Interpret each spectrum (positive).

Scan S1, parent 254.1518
[237.1573, 2], [212.1394, 8] (C10H18N3O2+), [208.0945, 2], [195.1130, 100] (C10H15N2O2+), [194.1291, 11] (C10H16N3O+), [167.1180, 7] (C9H15N2O+), [125.0712, 4], [110.0715, 3], [98.0599, 3]
Interpretation: Likely formula C12H19N3O3 ([M+H]+, ion C12H20N3O3+). Class: Carboxylic acids and derivatives. Retention 0.7 min.
Possible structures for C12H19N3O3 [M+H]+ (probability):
  CC(=O)NCCCC1NC(=O)C2CCCN2C1=O (in silico): 0.22
  something else: 0.78

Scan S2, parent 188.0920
[170.0814, 17] (C8H12NO3+), [152.0706, 3], [142.0866, 2], [129.0547, 5] (C6H9O3+), [128.0707, 41] (C6H10NO2+), [111.0442, 13] (C6H7O2+), [110.0602, 5] (C6H8NO+), [100.0758, 5] (C5H10NO+), [87.0442, 4], [86.0965, 2], [86.0602, 100] (C4H8NO+), [85.0650, 3], [84.0810, 5] (C5H10N+), [83.0494, 3]
Interpretation: Likely formula C8H13NO4 ([M+H]+, ion C8H14NO4+). Retention 0.6 min.

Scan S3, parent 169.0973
[169.0973, 100] (C8H13N2O2+ precursor), [152.0705, 2] (C8H10NO2+), [151.0867, 12] (C8H11N2O+), [141.1023, 6] (C7H13N2O+), [141.0380, 1], [133.0758, 1] (C8H9N2+), [127.0867, 2] (C6H11N2O+), [125.0711, 2] (C6H9N2O+), [123.0911, 2] (C7H11N2+), [121.0842, 5], [121.0761, 2] (C7H9N2+), [109.0761, 1] (C6H9N2+), [98.0601, 16] (C5H8NO+), [96.0808, 2] (C6H10N+)
Interpretation: The ion is C8H13N2O2+. Retention 0.6 min.

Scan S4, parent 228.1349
[228.1362, 2] (C10H18N3O3+ precursor), [211.1079, 100] (C10H15N2O3+), [210.0761, 4], [169.0973, 33] (C8H13N2O2+), [152.0706, 2], [141.1023, 47] (C7H13N2O+), [116.0707, 2], [113.1074, 7] (C6H13N2+), [113.0346, 10] (C4H5N2O2+), [85.0398, 8] (C3H5N2O+)
Interpretation: Likely formula C10H17N3O3 ([M+H]+, ion C10H18N3O3+). Class: Carboxylic acids and derivatives. Retention 0.8 min.
Possible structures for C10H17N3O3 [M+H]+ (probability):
  Cordycedipeptide A, CCC(C)C1NC(=O)C(CC(N)=O)NC1=O: 0.39
  CC(C)CC1NC(=O)C(CC(N)=O)NC1=O: 0.20
  something else: 0.41

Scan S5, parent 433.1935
[302.0989, 65] (C11H16N3O7+), [284.0888, 19] (C11H14N3O6+), [274.1039, 18] (C10H16N3O6+), [256.0927, 18] (C10H14N3O5+), [243.1345, 49] (C11H19N2O4+), [197.1283, 26] (C10H17N2O2+), [187.0717, 13] (C7H11N2O4+), [173.0558, 61] (C6H9N2O4+), [145.0612, 51] (C5H9N2O3+), [132.1023, 35] (C6H14NO2+), [127.0503, 31] (C5H7N2O2+), [102.0551, 100] (C4H8NO2+), [86.0967, 56] (C5H12N+), [84.0445, 41] (C4H6NO+)
Interpretation: Likely formula C17H28N4O9 ([M+H]+, ion C17H29N4O9+). Class: Polypeptides. Retention 1.2 min.

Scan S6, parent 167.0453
[167.0452, 99] (C7H7N2O3+ precursor), [143.9968, 3], [140.0342, 100] (C6H6NO3+), [139.0866, 2], [122.0234, 2], [121.0842, 16], [120.9809, 3], [120.0809, 2], [112.0393, 4], [104.0131, 4], [102.9703, 9], [94.0288, 3], [84.9598, 43]
Interpretation: Likely formula C7H6N2O3 ([M+H]+, ion C7H7N2O3+). Class: Pyridines and derivatives. Retention 0.7 min.
Possible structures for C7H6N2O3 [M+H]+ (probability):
  6-carbamoylpyridine-2-carboxylic acid, NC(=O)c1cccc(C(=O)O)n1: 0.12
  2-carbamoylpyridine-4-carboxylic acid, NC(=O)c1cc(C(=O)O)ccn1: 0.08
  something else: 0.80

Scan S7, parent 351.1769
[333.1654, 5] (C14H25N2O7+), [315.1550, 13] (C14H23N2O6+), [297.1448, 20] (C14H21N2O5+), [267.1342, 100] (C13H19N2O4+), [255.1338, 4] (C12H19N2O4+), [221.1292, 18] (C12H17N2O2+), [215.1398, 9] (C10H19N2O3+), [189.1238, 7] (C8H17N2O3+), [169.1333, 5] (C9H17N2O+), [143.1181, 5] (C7H15N2O+), [132.1021, 6] (C6H14NO2+), [108.0446, 7] (C6H6NO+), [86.0966, 8] (C5H12N+), [84.0810, 4]
Interpretation: Likely formula C14H26N2O8 ([M+H]+, ion C14H27N2O8+). Class: Carboxylic acids and derivatives. Retention 0.7 min.

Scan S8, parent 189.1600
[144.1020, 100] (C7H14NO2+), [143.1180, 9] (C7H15N2O+), [132.1020, 6] (C6H14NO2+), [129.0742, 3], [126.0914, 50] (C7H12NO+), [112.0758, 6] (C6H10NO+), [102.0914, 20] (C5H12NO+), [87.0635, 5], [86.0966, 15] (C5H12N+), [86.0602, 5] (C4H8NO+), [85.0650, 75] (C5H9O+), [84.0810, 83] (C5H10N+), [75.0556, 2]
Interpretation: The ion is C9H21N2O2+. Retention 0.6 min.

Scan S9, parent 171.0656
[171.0654, 95] (C8H11O4+ precursor), [153.0548, 10] (C8H9O3+), [148.0184, 9], [130.0082, 4], [129.0547, 10] (C6H9O3+), [129.0184, 39] (C5H5O4+), [120.0239, 4], [111.0442, 100] (C6H7O2+), [109.0651, 3], [106.9635, 4], [97.0079, 6], [89.0712, 3], [88.9528, 19], [83.0494, 5] (C5H7O+)
Interpretation: Likely formula C8H10O4 ([M+H]+, ion C8H11O4+). Retention 1.5 min.
Possible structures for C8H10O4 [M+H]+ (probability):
  3-acetyl-6-methyloxane-2,4-dione, CC(=O)C1C(=O)CC(C)OC1=O: 0.14
  something else: 0.86

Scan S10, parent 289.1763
[271.1655, 9] (C13H23N2O4+), [261.0550, 9], [253.1550, 91] (C13H21N2O3+), [211.1444, 7] (C11H19N2O2+), [209.1287, 21] (C11H17N2O2+), [169.0974, 100] (C8H13N2O2+), [152.0708, 14] (C8H10NO2+), [151.0868, 95] (C8H11N2O+), [127.0867, 21] (C6H11N2O+), [125.0711, 66] (C6H9N2O+), [110.0602, 32] (C6H8NO+), [109.0762, 10] (C6H9N2+), [102.0915, 12] (C5H12NO+), [83.0606, 7] (C4H7N2+)
Interpretation: Likely formula C13H24N2O5 ([M+H]+, ion C13H25N2O5+). Class: Organooxygen compounds. Retention 1.1 min.

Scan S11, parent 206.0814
[206.0812, 4] (C11H12NO3+ precursor), [188.0707, 17] (C11H10NO2+), [164.0708, 12] (C9H10NO2+), [160.0755, 3], [146.0603, 4] (C9H8NO+), [120.0809, 13] (C8H10N+), [118.0652, 100] (C8H8N+), [91.0544, 4]
Interpretation: Likely formula C11H11NO3 ([M+H]+, ion C11H12NO3+). Retention 1.0 min.
Possible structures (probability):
  2-acetamido-3-phenylprop-2-enoic acid, CC(=O)NC(=Cc1ccccc1)C(=O)O as [M+H]+: 0.16
  2-acetamido-3-hydroxy-3-phenylpropanoic acid, CC(=O)NC(C(=O)O)C(O)c1ccccc1 as [M+H-H2O]+: 0.04
  3-acetamido-2-phenylprop-2-enoic acid, CC(=O)NC=C(C(=O)O)c1ccccc1 as [M+H]+: 0.03
  something else: 0.77

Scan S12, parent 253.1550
[253.1549, 74] (C13H21N2O3+ precursor), [207.1134, 17] (C11H15N2O2+), [169.0973, 100] (C8H13N2O2+), [166.0870, 10] (C9H12NO2+), [165.1015, 10] (C9H13N2O+), [152.0709, 19] (C8H10NO2+), [151.0869, 29] (C8H11N2O+), [136.0760, 16] (C8H10NO+), [127.0868, 41] (C6H11N2O+), [120.0813, 13] (C8H10N+), [110.0602, 55] (C6H8NO+), [109.0761, 14] (C6H9N2+), [86.0966, 10] (C5H12N+), [84.0809, 15] (C5H10N+)
Interpretation: The ion is C13H21N2O3+. Retention 0.8 min.

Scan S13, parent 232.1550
[232.1548, 46] (C11H22NO4+ precursor), [190.0714, 3], [186.0770, 5], [173.0811, 21] (C8H13O4+), [144.1021, 3], [144.0656, 4] (C6H10NO3+), [127.0952, 5], [126.0915, 3], [86.0966, 2], [85.0843, 2], [85.0286, 100] (C4H5O2+), [84.0808, 6] (C5H10N+)
Interpretation: CAR 4:0, C11H21NO4, [M+H]+; acylcarnitine by its class-specific fragments. Retention 0.6 min.

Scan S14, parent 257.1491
[239.1392, 100] (C12H19N2O3+), [214.1549, 14], [197.1284, 14] (C10H17N2O2+), [195.1132, 8] (C10H15N2O2+), [180.1021, 13] (C10H14NO2+), [169.0973, 23] (C8H13N2O2+), [152.0709, 6] (C8H10NO2+), [151.0867, 32] (C8H11N2O+), [127.0867, 9] (C6H11N2O+), [125.0711, 41] (C6H9N2O+), [112.0869, 13], [110.0602, 19] (C6H8NO+), [109.0761, 6] (C6H9N2+), [98.0602, 6] (C5H8NO+)
Interpretation: Ion formula probably C12H21N2O4+. This ion alone may not settle the call. Retention 0.7 min.

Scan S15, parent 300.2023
[283.1755, 47] (C12H27O7+), [239.1498, 4], [197.1288, 3], [195.1236, 3], [187.1082, 4], [177.1124, 16], [172.0062, 3], [133.0861, 54] (C6H13O3+ (piece *CCOCCOCCO)), [116.0703, 3], [107.0702, 3], [89.0599, 100] (C4H9O2+ (piece *CCOCCO)), [86.0965, 9], [84.0808, 5], [84.0446, 4]
Interpretation: Hexaethylene glycol, OCCOCCOCCOCCOCCOCCO; C12H26O7, [M+NH4]+. No standard was run. Class: Organooxygen compounds. Retention 1.6 min.
Possible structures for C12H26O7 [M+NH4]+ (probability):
  Hexaethylene glycol, OCCOCCOCCOCCOCCOCCO: 0.92
  something else: 0.08

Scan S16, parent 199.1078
[199.1079, 100] (C9H15N2O3+ precursor), [181.0971, 80] (C9H13N2O2+), [163.0868, 71] (C9H11N2O+), [153.1024, 60] (C8H13N2O+), [151.0869, 10] (C8H11N2O+), [137.0712, 7] (C7H9N2O+), [135.0918, 29] (C8H11N2+), [133.0760, 7] (C8H9N2+), [125.0711, 36] (C6H9N2O+), [125.0025, 10], [121.0761, 34] (C7H9N2+), [106.9921, 5], [100.0757, 12] (C5H10NO+), [84.0810, 5] (C5H10N+)
Interpretation: Likely formula C9H14N2O3 ([M+H]+, ion C9H15N2O3+). Class: Diazines. Retention 0.6 min.
Possible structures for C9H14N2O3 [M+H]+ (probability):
  2-Methyl-3-(2',3',4'-trihydroxybutyl)pyrazine, Cc1nccnc1CC(O)C(O)CO: 0.26
  4-(6-methylpyrazin-2-yl)butane-1,2,3-triol, Cc1cncc(CC(O)C(O)CO)n1: 0.22
  something else: 0.52

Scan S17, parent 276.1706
[276.1711, 67] (C15H22N3O2+ precursor), [259.1444, 100] (C15H19N2O2+), [231.1503, 17] (C14H19N2O+), [203.0819, 9] (C11H11N2O2+), [175.0869, 22] (C10H11N2O+), [144.0659, 6], [138.0550, 28] (C7H8NO2+), [129.1023, 7] (C6H13N2O+), [126.0552, 6] (C6H8NO2+), [120.0809, 21] (C8H10N+), [112.0756, 7] (C6H10NO+), [91.0543, 12] (C7H7+), [86.0966, 7] (C5H12N+), [84.0810, 24] (C5H10N+)
Interpretation: The ion is C15H22N3O2+. Class: Carboxylic acids and derivatives. Retention 0.8 min.
Possible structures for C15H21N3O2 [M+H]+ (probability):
  3-(4-aminobutyl)-6-benzylpiperazine-2,5-dione, NCCCCC1NC(=O)C(Cc2ccccc2)NC1=O: 0.41
  something else: 0.59

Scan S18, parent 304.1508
[287.1508, 15], [247.1295, 10] (C10H19N2O5+), [245.1288, 92], [240.1344, 29] (C11H18N3O3+), [217.1337, 27], [201.1232, 11] (C9H17N2O3+), [189.1236, 10] (C8H17N2O3+), [173.0559, 34] (C6H9N2O4+), [145.0609, 26] (C5H9N2O3+), [143.1180, 21] (C7H15N2O+), [132.1020, 53] (C6H14NO2+), [127.0503, 25] (C5H7N2O2+), [98.0603, 9] (C5H8NO+), [86.0966, 100] (C5H12N+)
Interpretation: Likely formula C12H21N3O6 ([M+H]+, ion C12H22N3O6+). Class: Polypeptides. Retention 0.9 min.
Possible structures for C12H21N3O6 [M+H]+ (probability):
  Asp-Gly-Leu, CC(C)CC(NC(=O)CNC(=O)C(N)CC(=O)O)C(=O)O: 0.16
  Asp-Gly-Ile, CCC(C)C(NC(=O)CNC(=O)C(N)CC(=O)O)C(=O)O: 0.09
  something else: 0.75

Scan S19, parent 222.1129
[222.1117, 6] (C12H16NO3+ precursor), [204.1023, 20] (C12H14NO2+), [187.0757, 48] (C12H11O2+), [176.1074, 84] (C11H14NO+), [169.0651, 31] (C12H9O+), [160.1124, 3], [159.0806, 5] (C11H11O+), [158.0968, 100] (C11H12N+), [143.0856, 16] (C11H11+), [141.0701, 28] (C11H9+), [133.0650, 8] (C9H9O+), [131.0857, 4], [128.0623, 7], [117.0701, 4]
Interpretation: Likely formula C12H15NO3 ([M+H]+, ion C12H16NO3+). Class: Carboxylic acids and derivatives. Retention 1.3 min.

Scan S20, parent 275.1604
[257.1497, 11] (C12H21N2O4+), [239.1392, 100] (C12H19N2O3+), [197.1285, 14] (C10H17N2O2+), [195.1129, 36] (C10H15N2O2+), [180.1020, 8] (C10H14NO2+), [169.0973, 88] (C8H13N2O2+), [152.0707, 17], [151.0867, 76] (C8H11N2O+), [128.0707, 8] (C6H10NO2+), [127.0866, 23] (C6H11N2O+), [125.0710, 74] (C6H9N2O+), [110.0601, 38] (C6H8NO+), [109.0761, 12] (C6H9N2+), [88.0758, 11] (C4H10NO+)
Interpretation: Likely formula C12H22N2O5 ([M+H]+, ion C12H23N2O5+). Class: Organooxygen compounds. Retention 0.6 min.

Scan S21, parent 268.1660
[268.1660, 61] (C13H22N3O3+ precursor), [250.1557, 2], [226.1554, 35] (C11H20N3O2+), [209.1288, 100] (C11H17N2O2+), [181.1342, 3], [126.0916, 5] (C7H12NO+), [125.0712, 9] (C6H9N2O+), [84.0810, 6] (C5H10N+)
Interpretation: Likely formula C13H21N3O3 ([M+H]+, ion C13H22N3O3+). Class: Carboxylic acids and derivatives. Retention 1.3 min.
Possible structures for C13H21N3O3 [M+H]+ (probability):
  CC(=O)NCCCCC1NC(=O)C2CCCN2C1=O (in silico): 0.21
  something else: 0.79

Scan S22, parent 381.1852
[381.1854, 37] (C15H29N2O9+ precursor), [363.1761, 17] (C15H27N2O8+), [327.1571, 21], [297.1447, 100] (C14H21N2O5+), [285.1434, 11] (C13H21N2O5+), [219.1344, 27] (C9H19N2O4+), [201.1235, 23] (C9H17N2O3+), [173.1280, 19] (C8H17N2O2+), [173.0927, 14] (C7H13N2O3+), [132.1018, 18] (C6H14NO2+), [118.0499, 18] (C4H8NO3+), [117.0544, 13] (C5H9O3+), [106.0499, 15] (C3H8NO3+), [86.0966, 21] (C5H12N+)
Interpretation: Likely formula C15H28N2O9 ([M+H]+, ion C15H29N2O9+). Class: Carboxylic acids and derivatives. Retention 0.7 min.
Possible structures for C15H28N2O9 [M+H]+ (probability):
  CC(C)CC(NC(=O)C(CO)NCC(=O)C(O)C(O)C(O)CO)C(=O)O (in silico): 0.10
  something else: 0.90

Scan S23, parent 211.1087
[211.1092, 44] (C10H15N2O3+ precursor), [175.1231, 13], [169.0980, 27] (C8H13N2O2+), [149.0600, 50] (C9H9O2+), [148.1125, 18], [141.1024, 100] (C7H13N2O+), [116.0023, 9], [113.1075, 19] (C6H13N2+), [113.0347, 23] (C4H5N2O2+), [111.0918, 19] (C6H11N2+), [105.0334, 31] (C7H5O+), [97.9915, 17], [86.0966, 15] (C5H12N+), [85.0399, 28] (C3H5N2O+)
Interpretation: The ion is C10H15N2O3+. Class: Carboxylic acids and derivatives. Retention 1.2 min.
Possible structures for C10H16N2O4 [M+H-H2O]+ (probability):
  CC(C)CC1NC(=O)C(CC(=O)O)NC1=O: 0.29
  something else: 0.71

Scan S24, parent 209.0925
[209.0923, 100] (C10H13N2O3+ precursor), [197.1033, 31], [192.0655, 51] (C10H10NO3+), [181.0972, 98] (C9H13N2O2+), [174.0550, 33] (C10H8NO2+), [162.9914, 29], [146.0601, 55] (C9H8NO+), [136.0757, 39] (C8H10NO+), [129.1023, 30], [94.0652, 84] (C6H8N+), [87.0442, 28] (C4H7O2+), [86.0966, 63], [84.0809, 44] (C5H10N+), [84.0446, 45] (C4H6NO+)
Interpretation: The ion is C10H13N2O3+. Retention 0.6 min.

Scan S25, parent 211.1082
[211.1072, 80] (C10H15N2O3+ precursor), [183.1127, 29] (C9H15N2O2+), [169.0971, 37] (C8H13N2O2+), [149.0600, 43] (C9H9O2+), [147.0437, 12] (C9H7O2+), [141.1024, 100] (C7H13N2O+), [120.0810, 11] (C8H10N+), [113.1073, 28] (C6H13N2+), [113.0346, 22] (C4H5N2O2+), [105.0337, 32] (C7H5O+), [97.9914, 19], [95.0493, 15] (C6H7O+), [85.0399, 28] (C3H5N2O+), [84.0445, 15] (C4H6NO+)
Interpretation: The ion is C10H15N2O3+. Class: Carboxylic acids and derivatives. Retention 0.8 min.

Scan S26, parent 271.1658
[254.1694, 9], [253.1551, 100] (C13H21N2O3+), [212.1478, 60], [211.1444, 19] (C11H19N2O2+), [194.1175, 12] (C11H16NO2+), [184.1530, 16], [169.0974, 45] (C8H13N2O2+), [152.0714, 9] (C8H10NO2+), [151.0869, 62] (C8H11N2O+), [127.0870, 15] (C6H11N2O+), [125.0711, 39] (C6H9N2O+), [110.0602, 27] (C6H8NO+), [109.0762, 9] (C6H9N2+), [102.0914, 13] (C5H12NO+)
Interpretation: The ion is C13H23N2O4+. Retention 1.1 min.

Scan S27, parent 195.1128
[195.1128, 100] (C10H15N2O2+ precursor), [177.1026, 2] (C10H13N2O+), [136.0478, 2], [135.0440, 1] (C8H7O2+), [125.0707, 1] (C6H9N2O+), [109.0758, 1] (C6H9N2+), [98.0602, 11] (C5H8NO+), [89.0596, 1], [87.0442, 1] (C4H7O2+), [84.0805, 1] (C5H10N+), [80.0496, 1] (C5H6N+)
Interpretation: The ion is C10H15N2O2+. Retention 0.9 min.

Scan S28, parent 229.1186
[211.1080, 100] (C10H15N2O3+), [183.1131, 5] (C9H15N2O2+), [183.0769, 5] (C8H11N2O3+), [169.0974, 40] (C8H13N2O2+), [155.1179, 6] (C8H15N2O+), [141.1024, 77] (C7H13N2O+), [116.0708, 43] (C5H10NO2+), [113.1075, 18] (C6H13N2+), [113.0346, 20] (C4H5N2O2+), [105.0700, 9] (C8H9+), [96.0810, 4], [86.0966, 26] (C5H12N+), [85.0399, 15] (C3H5N2O+), [84.0810, 10] (C5H10N+)
Interpretation: Likely formula C10H16N2O4 ([M+H]+, ion C10H17N2O4+). Class: Carboxylic acids and derivatives. Retention 1.2 min.
Possible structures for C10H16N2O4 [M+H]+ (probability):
  CC(C)CC1NC(=O)C(CC(=O)O)NC1=O: 0.23
  something else: 0.77

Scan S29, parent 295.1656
[295.1660, 9] (C15H23N2O4+ precursor), [249.1252, 4], [174.0550, 5], [166.0866, 9] (C9H12NO2+), [136.0759, 100] (C8H10NO+), [132.1021, 4] (C6H14NO2+), [129.1024, 4] (C6H13N2O+), [120.0809, 13] (C8H10N+), [119.0493, 6] (C8H7O+), [102.0552, 6], [91.0544, 5] (C7H7+), [86.0966, 14] (C5H12N+), [84.0811, 5] (C5H10N+), [84.0447, 4] (C4H6NO+)
Interpretation: Formula C15H22N2O4, ion [M+H]+. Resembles H-Tyr-Leu-OH (CC(C)CC(NC(=O)C(N)Cc1ccc(O)cc1)C(=O)O) but not peak for peak; possibly an isomer. Class: Organic acids and derivatives > Carboxylic acids and derivatives. Retention 1.6 min.

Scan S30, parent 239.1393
[239.1391, 60] (C12H19N2O3+ precursor), [197.1285, 19] (C10H17N2O2+), [182.0813, 11] (C9H12NO3+), [180.1020, 14] (C10H14NO2+), [175.0952, 10], [169.0973, 100] (C8H13N2O2+), [152.0708, 19] (C8H10NO2+), [151.0867, 37] (C8H11N2O+), [136.0758, 17] (C8H10NO+), [128.0707, 10] (C6H10NO2+), [127.0867, 59] (C6H11N2O+), [110.0602, 70] (C6H8NO+), [109.0761, 17] (C6H9N2+), [82.0654, 10] (C5H8N+)
Interpretation: The ion is C12H19N2O3+. Retention 0.6 min.

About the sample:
Species: Bacillus subtilis
Mass spectrometer: Q Exactive
Preparation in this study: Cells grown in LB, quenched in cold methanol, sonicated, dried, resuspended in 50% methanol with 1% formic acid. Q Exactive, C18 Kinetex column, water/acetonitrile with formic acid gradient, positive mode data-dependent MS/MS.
Study: Bacillus-Fungus interaction IV
